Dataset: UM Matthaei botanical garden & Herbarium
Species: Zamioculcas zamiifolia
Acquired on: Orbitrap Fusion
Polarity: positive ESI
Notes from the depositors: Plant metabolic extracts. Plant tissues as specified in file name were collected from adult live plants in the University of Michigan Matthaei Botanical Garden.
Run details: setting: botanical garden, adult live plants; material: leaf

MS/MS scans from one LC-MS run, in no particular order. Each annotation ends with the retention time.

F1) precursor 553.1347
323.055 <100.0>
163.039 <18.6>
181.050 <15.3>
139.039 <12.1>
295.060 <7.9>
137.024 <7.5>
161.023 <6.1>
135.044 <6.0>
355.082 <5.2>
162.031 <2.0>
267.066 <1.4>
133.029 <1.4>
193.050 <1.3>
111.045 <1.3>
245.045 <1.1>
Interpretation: Likely formula C28H24O12 ([M+H]+, ion C28H25O12+). (p = 0.99). Observed at 5.8 min.
Structure candidates for C28H24O12 [M+H]+, most likely first: Monomethyl lithospermate, COC(=O)C1c2c(C=CC(=O)OC(Cc3ccc(O)c(O)c3)C(=O)O)ccc(O)c2OC1c1ccc(O)c(O)c1 0.18; Schizotenuin F, COC(=O)C(=Cc1ccc(O)c(O)c1)Oc1ccc(C=CC(=O)OC(Cc2ccc(O)c(O)c2)C(=O)O)cc1O 0.17; not listed 0.65
Peak assignments: 135.044 C8H7O2+; 137.024 C7H5O3+; 139.039 C7H7O3+; 161.023 C9H5O3+; 163.039 C9H7O3+; 181.050 C9H9O4+; 295.060 C17H11O5+; 323.055 C18H11O6+; 355.082 C19H15O7+

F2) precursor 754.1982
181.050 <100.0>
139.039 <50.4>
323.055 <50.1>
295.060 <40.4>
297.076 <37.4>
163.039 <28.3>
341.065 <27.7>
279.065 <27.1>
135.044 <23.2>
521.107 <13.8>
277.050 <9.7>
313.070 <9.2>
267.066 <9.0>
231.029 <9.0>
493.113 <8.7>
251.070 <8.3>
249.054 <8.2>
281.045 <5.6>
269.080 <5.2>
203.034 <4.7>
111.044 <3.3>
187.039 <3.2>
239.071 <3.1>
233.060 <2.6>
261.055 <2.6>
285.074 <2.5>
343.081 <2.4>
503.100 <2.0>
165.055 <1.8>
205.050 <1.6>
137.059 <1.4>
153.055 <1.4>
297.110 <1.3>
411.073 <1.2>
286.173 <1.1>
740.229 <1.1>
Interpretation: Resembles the [M+NH4]+ spectrum of Salvianolic acid B (O=C(C=Cc1ccc(O)c2c1C(C(=O)OC(Cc1ccc(O)c(O)c1)C(=O)O)C(c1ccc(O)c(O)c1)O2)OC(Cc1ccc(O)c(O)c1)C(=O)O, m/z 736.1872); the precursor differs by +H2O. Ion formula C36H36NO17+. The scaffold is a hypothesis. Observed at 4.8 min.
Peak assignments: 111.044 C6H7O2+; 135.044 C8H7O2+; 137.059 C8H9O2+; 139.039 C7H7O3+; 153.055 C8H9O3+; 163.039 C9H7O3+; 181.050 C9H9O4+; 203.034 C11H7O4+; 231.029 C12H7O5+; 233.060 C16H9O2+; 239.071 C15H11O3+; 249.054 C16H9O3+; 251.070 C16H11O3+; 267.066 C16H11O4+; 269.080 C16H13O4+; 277.050 C17H9O4+; 279.065 C17H11O4+; 281.045 C16H9O5+; 295.060 C17H11O5+; 297.076 C17H13O5+; 313.070 C17H13O6+; 323.055 C18H11O6+; 341.065 C18H13O7+; 411.073 C21H15O9+; 493.113 C26H21O10+; 521.107 C27H21O11+

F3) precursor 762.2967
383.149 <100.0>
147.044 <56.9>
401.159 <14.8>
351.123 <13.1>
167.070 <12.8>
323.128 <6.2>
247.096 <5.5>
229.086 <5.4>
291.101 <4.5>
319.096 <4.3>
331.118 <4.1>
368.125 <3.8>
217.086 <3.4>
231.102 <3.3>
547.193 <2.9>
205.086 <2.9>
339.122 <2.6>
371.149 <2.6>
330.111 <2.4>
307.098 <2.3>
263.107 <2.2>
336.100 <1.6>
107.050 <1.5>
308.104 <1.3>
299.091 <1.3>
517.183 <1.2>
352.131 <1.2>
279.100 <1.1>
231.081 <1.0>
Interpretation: Likely formula C37H44O16 ([M+NH4]+, ion C37H48NO16+). Class: Lignan glycosides. (p = 0.99). Observed at 5.2 min.
Peak assignments: 147.044 C9H7O2+; 167.070 C9H11O3+; 229.086 C14H13O3+; 247.096 C14H15O4+; 291.101 C19H15O3+; 319.096 C20H15O4+; 323.128 C20H19O4+; 331.118 C18H19O6+; 351.123 C21H19O5+; 383.149 C22H23O6+; 401.159 C22H25O7+

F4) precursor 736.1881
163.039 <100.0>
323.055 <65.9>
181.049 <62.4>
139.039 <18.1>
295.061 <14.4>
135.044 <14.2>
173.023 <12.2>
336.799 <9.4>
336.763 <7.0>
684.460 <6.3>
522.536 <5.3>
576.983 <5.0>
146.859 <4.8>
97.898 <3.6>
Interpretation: Likely formula C36H30O16 ([M+NH4]+, ion C36H34NO16+). (p = 0.96). Observed at 5.8 min.
Structure candidates for C36H30O16 [M+NH4]+, most likely first: Salvianolic acid B, O=C(C=Cc1ccc(O)c2c1C(C(=O)OC(Cc1ccc(O)c(O)c1)C(=O)O)C(c1ccc(O)c(O)c1)O2)OC(Cc1ccc(O)c(O)c1)C(=O)O 0.21; not listed 0.79
Peak assignments: 135.044 C8H7O2+; 139.039 C7H7O3+; 163.039 C9H7O3+; 181.049 C9H9O4+; 295.061 C17H11O5+; 323.055 C18H11O6+

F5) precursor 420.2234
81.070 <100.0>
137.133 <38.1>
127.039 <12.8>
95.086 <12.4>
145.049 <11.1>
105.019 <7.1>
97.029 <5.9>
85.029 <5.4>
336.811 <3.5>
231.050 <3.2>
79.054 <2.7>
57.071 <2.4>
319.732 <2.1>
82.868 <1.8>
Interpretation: Likely formula C19H30O9 ([M+NH4]+, ion C19H34NO9+). (p = 0.98). Observed at 6.0 min.
Structure candidates for C19H30O9 [M+NH4]+, most likely first: C=CC(C)(CCC=C(C)C)OC1OC(COC(=O)CC(=O)O)C(O)C(O)C1O 0.44; CC(C)=CCCC(C)=CCOC1OC(COC(=O)CC(=O)O)C(O)C(O)C1O 0.33; not listed 0.23
Peak assignments: 81.070 C6H9+; 85.029 C4H5O2+; 95.086 C7H11+; 97.029 C5H5O2+; 105.019 C3H5O4+; 127.039 C6H7O3+; 137.133 C10H17+; 145.049 C6H9O4+

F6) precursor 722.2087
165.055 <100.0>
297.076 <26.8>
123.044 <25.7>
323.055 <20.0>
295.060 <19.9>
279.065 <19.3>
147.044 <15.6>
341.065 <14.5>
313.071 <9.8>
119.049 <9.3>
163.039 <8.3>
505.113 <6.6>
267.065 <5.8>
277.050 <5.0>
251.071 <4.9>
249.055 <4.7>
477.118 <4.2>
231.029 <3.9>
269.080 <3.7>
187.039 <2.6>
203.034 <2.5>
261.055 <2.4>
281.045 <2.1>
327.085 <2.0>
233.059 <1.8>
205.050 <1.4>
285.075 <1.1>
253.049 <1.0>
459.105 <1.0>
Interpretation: Likely formula C36H32O15 ([M+NH4]+, ion C36H36NO15+). (p = 0.97). Observed at 5.4 min.
Peak assignments: 119.049 C8H7O+; 123.044 C7H7O2+; 147.044 C9H7O2+; 163.039 C9H7O3+; 165.055 C9H9O3+; 249.055 C16H9O3+; 251.071 C16H11O3+; 267.065 C16H11O4+; 277.050 C17H9O4+; 279.065 C17H11O4+; 295.060 C17H11O5+; 297.076 C17H13O5+; 313.071 C17H13O6+; 323.055 C18H11O6+; 341.065 C18H13O7+; 477.118 C26H21O9+; 505.113 C27H21O10+

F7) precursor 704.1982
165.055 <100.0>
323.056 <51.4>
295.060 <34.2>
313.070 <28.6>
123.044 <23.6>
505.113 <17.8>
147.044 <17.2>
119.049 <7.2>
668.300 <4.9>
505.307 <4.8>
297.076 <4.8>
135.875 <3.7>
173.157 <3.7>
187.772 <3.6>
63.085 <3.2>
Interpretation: Likely formula C36H30O14 ([M+NH4]+, ion C36H34NO14+). (p = 0.98). Observed at 5.8 min.
Structure candidates for C36H30O14 [M+NH4]+, most likely first: O=C(C=Cc1ccc(O)c2c1C(C(=O)OC(Cc1ccc(O)cc1)C(=O)O)C(c1ccc(O)c(O)c1)O2)OC(Cc1ccc(O)cc1)C(=O)O 0.43; not listed 0.57
Peak assignments: 119.049 C8H7O+; 123.044 C7H7O2+; 147.044 C9H7O2+; 165.055 C9H9O3+; 295.060 C17H11O5+; 297.076 C17H13O5+; 313.070 C17H13O6+; 323.056 C18H11O6+; 505.113 C27H21O10+

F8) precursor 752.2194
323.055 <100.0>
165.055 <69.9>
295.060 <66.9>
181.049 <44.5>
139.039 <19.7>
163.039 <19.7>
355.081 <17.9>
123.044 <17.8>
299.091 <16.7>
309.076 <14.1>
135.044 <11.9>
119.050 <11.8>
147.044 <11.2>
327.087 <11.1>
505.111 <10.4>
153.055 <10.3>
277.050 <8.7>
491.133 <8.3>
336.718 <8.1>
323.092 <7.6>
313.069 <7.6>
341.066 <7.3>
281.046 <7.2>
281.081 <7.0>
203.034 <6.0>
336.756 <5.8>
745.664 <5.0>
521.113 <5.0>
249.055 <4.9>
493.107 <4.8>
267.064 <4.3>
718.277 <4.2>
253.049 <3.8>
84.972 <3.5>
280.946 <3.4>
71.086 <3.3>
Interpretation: Likely formula C37H34O16 ([M+NH4]+, ion C37H38NO16+). (p = 0.99). Observed at 5.3 min.
Peak assignments: 119.050 C8H7O+; 123.044 C7H7O2+; 135.044 C8H7O2+; 139.039 C7H7O3+; 147.044 C9H7O2+; 153.055 C8H9O3+; 163.039 C9H7O3+; 165.055 C9H9O3+; 181.049 C9H9O4+; 203.034 C11H7O4+; 249.055 C16H9O3+; 267.064 C16H11O4+; 277.050 C17H9O4+; 281.046 C16H9O5+; 281.081 C17H13O4+; 295.060 C17H11O5+; 299.091 C17H15O5+; 309.076 C18H13O5+; 323.055 C18H11O6+; 323.092 C19H15O5+; 327.087 C18H15O6+; 341.066 C18H13O7+; 355.081 C19H15O7+; 491.133 C27H23O9+; 521.113 C20H25O16+

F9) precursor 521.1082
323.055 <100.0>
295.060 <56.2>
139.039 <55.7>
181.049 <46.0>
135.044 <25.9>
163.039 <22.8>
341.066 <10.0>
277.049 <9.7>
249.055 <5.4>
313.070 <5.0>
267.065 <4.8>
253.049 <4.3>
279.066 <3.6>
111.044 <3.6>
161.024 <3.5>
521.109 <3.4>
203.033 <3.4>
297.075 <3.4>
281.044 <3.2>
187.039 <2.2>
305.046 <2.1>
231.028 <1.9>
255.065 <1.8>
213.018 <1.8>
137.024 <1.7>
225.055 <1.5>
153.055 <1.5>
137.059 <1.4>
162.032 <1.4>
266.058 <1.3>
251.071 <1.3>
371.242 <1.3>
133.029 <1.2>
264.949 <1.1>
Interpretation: Likely formula C27H20O11 ([M+H]+, ion C27H21O11+). (p = 0.98). Observed at 5.5 min.
Structure candidates for C27H22O12 [M+H-H2O]+, most likely first: Lithospermic acid, O=C(C=Cc1ccc(O)c2c1C(C(=O)O)C(c1ccc(O)c(O)c1)O2)OC(Cc1ccc(O)c(O)c1)C(=O)O 0.09; O=C(O)C=Cc1ccc(O)c2c1C(C(=O)OC(Cc1ccc(O)c(O)c1)C(=O)O)C(c1ccc(O)c(O)c1)O2 0.08; not listed 0.83
Peak assignments: 135.044 C8H7O2+; 139.039 C7H7O3+; 163.039 C9H7O3+; 181.049 C9H9O4+; 249.055 C16H9O3+; 253.049 C15H9O4+; 267.065 C16H11O4+; 277.049 C17H9O4+; 295.060 C17H11O5+; 313.070 C17H13O6+; 323.055 C18H11O6+; 341.066 C18H13O7+; 521.109 C27H21O11+ precursor

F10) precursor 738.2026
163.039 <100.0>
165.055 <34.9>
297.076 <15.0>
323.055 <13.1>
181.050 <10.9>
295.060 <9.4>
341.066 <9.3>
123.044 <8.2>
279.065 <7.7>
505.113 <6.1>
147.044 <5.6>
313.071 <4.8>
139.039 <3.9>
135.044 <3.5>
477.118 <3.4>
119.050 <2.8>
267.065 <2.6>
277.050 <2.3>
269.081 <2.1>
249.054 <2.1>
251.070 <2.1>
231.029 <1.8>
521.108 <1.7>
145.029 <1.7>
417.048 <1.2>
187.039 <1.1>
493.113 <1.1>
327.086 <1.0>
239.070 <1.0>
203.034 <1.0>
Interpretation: Likely formula C36H32O16 ([M+NH4]+, ion C36H36NO16+). (p = 0.99). Observed at 5.1 min.
Structure candidates for C36H32O16 [M+NH4]+, most likely first: COOC(Cc1ccc(O)c(O)c1)OC(=O)C=Cc1ccc(O)c2c1C(C(=O)OC(Cc1ccc(O)c(O)c1)C(=O)O)C(c1ccc(O)c(O)c1)O2 0.05; Sagerinic acid, O=C(O)C(Cc1ccc(O)c(O)c1)OC(=O)C1C(C(=O)OC(Cc2ccc(O)c(O)c2)C(=O)O)C(c2ccc(O)c(O)c2)C1c1ccc(O)c(O)c1 0.05; O=C(C=Cc1ccc(O)c2c1C(C(=O)OC(Cc1ccc(O)c(O)c1)C(=O)O)C(c1ccc(O)c(O)c1)O2)OC(Cc1ccc(O)c(O)c1)OCO 0.04; not listed 0.86
Peak assignments: 123.044 C7H7O2+; 147.044 C9H7O2+; 163.039 C9H7O3+; 165.055 C9H9O3+; 181.050 C9H9O4+; 279.065 C17H11O4+; 295.060 C17H11O5+; 297.076 C17H13O5+; 313.071 C17H13O6+; 323.055 C18H11O6+; 341.066 C18H13O7+; 505.113 C27H21O10+

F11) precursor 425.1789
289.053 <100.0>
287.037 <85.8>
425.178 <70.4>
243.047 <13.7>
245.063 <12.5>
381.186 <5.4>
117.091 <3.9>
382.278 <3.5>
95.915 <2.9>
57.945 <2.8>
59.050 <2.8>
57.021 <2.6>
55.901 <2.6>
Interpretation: Likely formula C19H30O9 ([M+Na]+, ion C19H30NaO9+). (p = 0.97). Observed at 6.0 min.
Structure candidates for C19H30O9 [M+Na]+, most likely first: C=CC(C)(CCC=C(C)C)OC1OC(COC(=O)CC(=O)O)C(O)C(O)C1O 0.49; CC(C)=CCCC(C)=CCOC1OC(COC(=O)CC(=O)O)C(O)C(O)C1O 0.18; not listed 0.33
Peak assignments: 243.047 C8H12NaO7+; 245.063 C8H14NaO7+; 287.037 C9H12NaO9+; 289.053 C9H14NaO9+; 425.178 C19H30NaO9+ precursor

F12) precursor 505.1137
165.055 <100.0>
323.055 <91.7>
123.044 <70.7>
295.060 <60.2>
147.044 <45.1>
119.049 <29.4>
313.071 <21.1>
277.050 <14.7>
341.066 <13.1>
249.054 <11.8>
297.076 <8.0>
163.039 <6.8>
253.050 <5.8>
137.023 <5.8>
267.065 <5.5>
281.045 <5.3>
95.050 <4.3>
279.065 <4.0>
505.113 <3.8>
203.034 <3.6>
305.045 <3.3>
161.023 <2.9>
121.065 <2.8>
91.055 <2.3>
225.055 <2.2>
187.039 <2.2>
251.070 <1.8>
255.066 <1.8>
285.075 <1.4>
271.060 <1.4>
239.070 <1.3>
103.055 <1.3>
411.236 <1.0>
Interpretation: Ion formula C27H21O10+; adduct and structure open. Possibly formed in the source. (p = 0.98). Observed at 5.8 min.
Peak assignments: 95.050 C6H7O+; 119.049 C8H7O+; 123.044 C7H7O2+; 137.023 C7H5O3+; 147.044 C9H7O2+; 163.039 C9H7O3+; 165.055 C9H9O3+; 249.054 C16H9O3+; 253.050 C15H9O4+; 267.065 C16H11O4+; 277.050 C17H9O4+; 281.045 C16H9O5+; 295.060 C17H11O5+; 297.076 C17H13O5+; 313.071 C17H13O6+; 323.055 C18H11O6+; 341.066 C18H13O7+; 505.113 C27H21O10+ precursor

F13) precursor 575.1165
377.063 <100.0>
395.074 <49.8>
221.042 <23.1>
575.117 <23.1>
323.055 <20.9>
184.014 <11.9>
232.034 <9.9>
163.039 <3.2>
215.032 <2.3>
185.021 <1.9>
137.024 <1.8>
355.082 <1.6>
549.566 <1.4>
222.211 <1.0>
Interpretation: Likely formula C28H24O12 ([M+Na]+, ion C28H24NaO12+). (p = 0.99). Observed at 5.8 min.
Structure candidates for C28H24O12 [M+Na]+, most likely first: Schizotenuin F, COC(=O)C(=Cc1ccc(O)c(O)c1)Oc1ccc(C=CC(=O)OC(Cc2ccc(O)c(O)c2)C(=O)O)cc1O 0.18; Monomethyl lithospermate, COC(=O)C1c2c(C=CC(=O)OC(Cc3ccc(O)c(O)c3)C(=O)O)ccc(O)c2OC1c1ccc(O)c(O)c1 0.08; not listed 0.74
Peak assignments: 184.014 C9H5NaO3+•; 221.042 C9H10NaO5+; 323.055 C18H11O6+; 377.063 C19H14NaO7+; 395.074 C19H16NaO8+; 575.117 C28H24NaO12+ precursor

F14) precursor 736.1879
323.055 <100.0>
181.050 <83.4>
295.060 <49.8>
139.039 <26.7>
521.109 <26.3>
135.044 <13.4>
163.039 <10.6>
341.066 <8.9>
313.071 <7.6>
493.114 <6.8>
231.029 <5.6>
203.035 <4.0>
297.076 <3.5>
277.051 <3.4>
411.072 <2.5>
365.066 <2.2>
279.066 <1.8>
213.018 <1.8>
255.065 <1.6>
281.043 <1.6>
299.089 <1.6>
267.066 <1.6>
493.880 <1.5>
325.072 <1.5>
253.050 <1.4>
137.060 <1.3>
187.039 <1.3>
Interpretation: Level 2: Salvianolic acid B | C36H30O16 | [M+NH4]+ | O=C(C=Cc1ccc(O)c2c1C(C(=O)OC(Cc1ccc(O)c(O)c1)C(=O)O)C(c1ccc(O)c(O)c1)O2)OC(Cc1ccc(O)c(O)c1)C(=O)O. Observed at 5.2 min.
Peak assignments: 135.044 C8H7O2+; 139.039 C7H7O3+; 163.039 C9H7O3+ caffeoyl acylium; 181.050 C9H9O4+ from *C(Cc1ccc(O)c(O)c1)C(=O)O; 281.043 C16H9O5+; 295.060 C17H11O5+; 323.055 C18H11O6+; 341.066 C18H13O7+; 521.109 C27H21O11+

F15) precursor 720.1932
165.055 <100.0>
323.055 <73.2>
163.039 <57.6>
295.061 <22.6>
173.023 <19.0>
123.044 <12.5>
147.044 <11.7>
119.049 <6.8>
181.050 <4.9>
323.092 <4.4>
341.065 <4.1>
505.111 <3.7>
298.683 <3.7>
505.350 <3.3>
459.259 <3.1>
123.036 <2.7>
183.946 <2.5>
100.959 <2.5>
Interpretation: Likely formula C36H30O15 ([M+NH4]+, ion C36H34NO15+). (p = 0.98). Observed at 6.1 min.
Structure candidates for C36H30O15 [M+NH4]+, most likely first: O=C(C=Cc1ccc(O)c2c1C(C(=O)OC(Cc1ccc(O)cc1)C(=O)O)C(c1ccc(O)c(O)c1)O2)OC(Cc1ccc(O)c(O)c1)C(=O)O 0.45; O=C(C=Cc1ccc(O)c2c1C(C(=O)OC(Cc1ccc(O)c(O)c1)C(=O)O)C(c1ccc(O)c(O)c1)O2)OC(Cc1ccc(O)cc1)C(=O)O (in silico) 0.05; not listed 0.50
Peak assignments: 119.049 C8H7O+; 123.044 C7H7O2+; 147.044 C9H7O2+; 163.039 C9H7O3+; 165.055 C9H9O3+; 181.050 C9H9O4+; 295.061 C17H11O5+; 323.055 C18H11O6+; 323.092 C19H15O5+; 341.065 C18H13O7+

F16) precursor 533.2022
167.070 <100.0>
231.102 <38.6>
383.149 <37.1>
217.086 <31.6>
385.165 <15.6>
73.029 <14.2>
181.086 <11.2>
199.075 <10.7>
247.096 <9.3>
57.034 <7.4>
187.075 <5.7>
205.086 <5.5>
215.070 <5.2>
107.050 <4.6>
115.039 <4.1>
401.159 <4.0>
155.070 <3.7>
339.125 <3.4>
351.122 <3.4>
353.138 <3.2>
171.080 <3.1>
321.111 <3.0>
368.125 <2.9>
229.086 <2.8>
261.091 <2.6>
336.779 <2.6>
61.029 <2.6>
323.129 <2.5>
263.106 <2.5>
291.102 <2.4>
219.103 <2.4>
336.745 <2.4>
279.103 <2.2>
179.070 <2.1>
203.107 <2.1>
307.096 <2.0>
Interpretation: Ion formula C27H33O11+; adduct and structure open. (p = 0.99). Observed at 4.8 min.
Peak assignments: 57.034 C3H5O+; 73.029 C3H5O2+; 107.050 C7H7O+; 115.039 C5H7O3+; 167.070 C9H11O3+; 181.086 C10H13O3+; 187.075 C12H11O2+; 199.075 C13H11O2+; 205.086 C12H13O3+; 215.070 C13H11O3+; 217.086 C13H13O3+; 231.102 C14H15O3+; 247.096 C14H15O4+; 383.149 C22H23O6+; 385.165 C22H25O6+

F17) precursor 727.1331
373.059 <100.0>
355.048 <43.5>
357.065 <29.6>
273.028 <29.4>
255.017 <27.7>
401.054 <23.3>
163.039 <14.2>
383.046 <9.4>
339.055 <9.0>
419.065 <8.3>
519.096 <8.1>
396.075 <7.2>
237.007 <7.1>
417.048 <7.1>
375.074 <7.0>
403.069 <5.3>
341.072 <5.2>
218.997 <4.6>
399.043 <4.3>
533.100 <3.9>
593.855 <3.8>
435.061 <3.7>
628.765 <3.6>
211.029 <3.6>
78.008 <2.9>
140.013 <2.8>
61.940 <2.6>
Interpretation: Formula only (level 4): C22H34N2O23S, [M+H]+. Observed at 5.5 min.
Peak assignments: 163.039 C9H7O3+; 218.997 C7H7O6S+; 237.007 C7H9O7S+; 255.017 C7H11O8S+; 273.028 C7H13O9S+; 341.072 C11H17O12+; 375.074 C15H19O9S+; 383.046 C12H15O14+; 396.075 C17H18NO8S+; 401.054 C7H17N2O17+; 417.048 C7H17N2O18+
